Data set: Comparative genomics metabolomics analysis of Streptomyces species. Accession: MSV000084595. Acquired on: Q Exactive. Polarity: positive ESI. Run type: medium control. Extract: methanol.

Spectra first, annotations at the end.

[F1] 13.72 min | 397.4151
strong (>30%): 186.2217 [C12H28N+] 397.4152 [precursor]
medium (5-30%): 71.0862 [C5H11+] 85.1018 [C6H13+]
weak (<5%): 119.0857 209.0787 237.1093
[F2] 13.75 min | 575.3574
strong (>30%): 81.0705 [C6H9+] 93.0704 [C7H9+] 95.0861 [C7H11+] 107.0859 [C8H11+] 109.0652 [C7H9O+] 109.1015 [C8H13+] 119.0858 [C9H11+] 121.1013 [C9H13+] 123.1170 [C9H15+] 133.1012 [C10H13+] 145.1012 [C11H13+] 147.1165 [C11H15+] 151.1117 [C10H15O+] 153.0548 [C8H9O3+] 163.1118 [C11H15O+] 163.1483 [C12H19+] 173.1326 [C13H17+]
medium (5-30%): 79.0548 [C6H7+] 83.0499 [C5H7O+] 83.0862 [C6H11+] 91.0550 [C7H7+] 97.0655 [C6H9O+] 105.0702 [C8H9+] 111.0807 [C7H11O+] 123.0807 [C8H11O+] 125.0600 [C7H9O2+] 135.0810 [C9H11O+] 135.1167 [C10H15+] 159.1165 [C12H15+] 161.0959 [C11H13O+] 161.1324 [C12H17+] 175.1481 [C13H19+] 179.1069 [C11H15O2+] 187.1488 [C14H19+] 191.1432 [C13H19O+] 219.1377 [C14H19O2+]
[F3] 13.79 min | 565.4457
strong (>30%): 81.0705 [C6H9+] 529.4250 [C34H57O4+ (loss of 2 H2O)]
medium (5-30%): 71.0862 [C5H11+] 79.0548 [C6H7+] 83.0863 [C6H11+] 91.0547 [C7H7+] 93.0705 [C7H9+] 95.0497 [C6H7O+] 95.0860 [C7H11+] 97.0655 [C6H9O+] 97.1017 [C7H13+] 105.0703 [C8H9+] 107.0859 [C8H11+] 109.1015 [C8H13+] 111.0443 [C6H7O2+] 119.0856 [C9H11+] 121.0649 [C8H9O+] 121.1013 [C9H13+] 123.0440 [C7H7O2+] 125.0233 [C6H5O3+] 131.0858 [C10H11+] 133.1016 [C10H13+] 135.1170 [C10H15+] 137.0596 [C8H9O2+] 139.0388 [C7H7O3+] 145.1014 [C11H13+] 151.0392 [C8H7O3+] 153.0548 [C8H9O3+] 181.0495 [C9H9O4+] 191.1796 [C14H23+] 205.1955 [C15H25+] 263.2009 [C17H27O2+] 282.2791 310.3104 347.2217 511.4166 [C34H55O3+ (loss of 3 H2O)]

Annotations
F1 (397.4151): C25H53N2O+; most likely C25H52N2O as [M+H]+. No structure assigned. Estimated probability 0.99.
Ranked candidates for C25H52N2O [M+H]+: 1,3-didodecylurea, CCCCCCCCCCCCNC(=O)NCCCCCCCCCCCC: 0.49; not listed: 0.51
F2 (575.3574): C33H51O8+; most likely C33H50O8 as [M+H]+. No structure assigned.
F3 (565.4457): C34H61O6+; most likely C34H60O6 as [M+H]+. No structure assigned.
